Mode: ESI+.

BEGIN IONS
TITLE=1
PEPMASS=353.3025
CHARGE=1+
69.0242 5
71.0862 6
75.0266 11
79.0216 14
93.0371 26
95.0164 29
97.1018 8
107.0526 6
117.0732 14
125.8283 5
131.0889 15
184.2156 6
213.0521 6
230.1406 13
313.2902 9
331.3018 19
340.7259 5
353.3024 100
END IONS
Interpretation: Not annotated. Elutes at 8.6 min.

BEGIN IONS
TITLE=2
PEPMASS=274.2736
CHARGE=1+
65.8986 6
71.0862 5 C5H11+
88.0762 7 C4H10NO+ (C12H26O lost)
256.2632 13 C16H34NO+ (H2O lost)
274.2742 100 C16H36NO2+ (precursor)
END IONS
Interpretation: Ion C16H36NO2+, likely [M+H]+ of C16H35NO2; structure open. Elutes at 9.1 min.
Structure candidates, most likely first: Lauryldiethanolamine, CCCCCCCCCCCCN(CCO)CCO as [M+H]+ 0.48; Palmitic acid, CCCCCCCCCCCCCCCC(=O)O as [M+NH4]+ 0.03; something else 0.49

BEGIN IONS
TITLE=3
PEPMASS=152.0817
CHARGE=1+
68.0501 6 C4H6N+ (C3H4N2O lost)
69.0452 7 C3H5N2+ (C4H5NO lost)
70.0295 6 C3H4NO+ (C4H6N2 lost)
83.0607 16 C4H7N2+ (C3H3NO lost)
88.0046 13
89.0022 5
97.0098 15
107.0602 5 C6H7N2+ (CH3NO lost)
109.0763 29 C6H9N2+ (HNCO lost)
110.0717 100 C5H8N3+ (C2H2O lost)
111.0553 12 C5H7N2O+ (C2H3N lost)
111.0805 5
124.0872 70 C6H10N3+ (CO lost)
125.0709 5 C6H9N2O+ (HCN lost)
133.0759 15
134.0708 8 C7H8N3+ (H2O lost)
135.0549 19 C7H7N2O+ (NH3 lost)
152.0816 79 C7H10N3O+ (precursor)
END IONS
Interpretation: The ion is C7H10N3O+. Elutes at 11.7 min.
Structure candidates for C7H11N3O2 [M+H-H2O]+, most likely first: 3-amino-4-(1H-imidazol-5-yl)butanoic acid, NC(CC(=O)O)Cc1cnc[nH]1 0.30; 1-Methyl-L-histidine, Cn1cnc(CC(N)C(=O)O)c1 0.04; something else 0.66

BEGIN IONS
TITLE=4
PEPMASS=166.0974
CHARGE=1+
84.0449 3
115.9644 17
116.9722 7
124.0871 100 C6H10N3+ (C2H2O lost)
125.0710 8 C6H9N2O+ (C2H3N lost)
133.9750 7
149.0708 5 C8H9N2O+ (NH3 lost)
166.0974 31 C8H12N3O+ (precursor)
END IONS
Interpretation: Ion C8H12N3O+, likely [M+H]+ of C8H11N3O; structure open. Class: Organonitrogen compounds. Elutes at 11.7 min.
Structure candidates for C8H11N3O [M+H]+, most likely first: N-(4,6-dimethylpyrimidin-2-yl)acetamide, CC(=O)Nc1nc(C)cc(C)n1 0.05; N-(2,5-dimethylpyrimidin-4-yl)acetamide, CC(=O)Nc1nc(C)ncc1C (in silico) 0.05; something else 0.90

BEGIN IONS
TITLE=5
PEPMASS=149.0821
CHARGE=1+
54.9957 1
67.0299 2 C3H3N2+ (C4H6N2 lost)
68.0501 2 C4H6N+ (C3H3N3 lost)
108.0561 9 C5H6N3+ (C2H3N lost)
121.0283 2
121.0763 2
126.0662 4
149.0820 100 C7H9N4+ (precursor)
END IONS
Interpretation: The ion is C7H9N4+. Elutes at 11.7 min.

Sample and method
Organism or sample type: Rattus norvegicus
MS platform: Q Exactive
Sample: treatment: control diet; method: C18 reverse phase, positive mode, Q Exactive; extract: methanol-water methanol-water (1:1); strain: Sprague Dawley; time: time point 2; material: feces; latitude and longitude as deposited: 42.06 N, 87.67 W
Title: ONR Primary - Stool and Plasma
Repository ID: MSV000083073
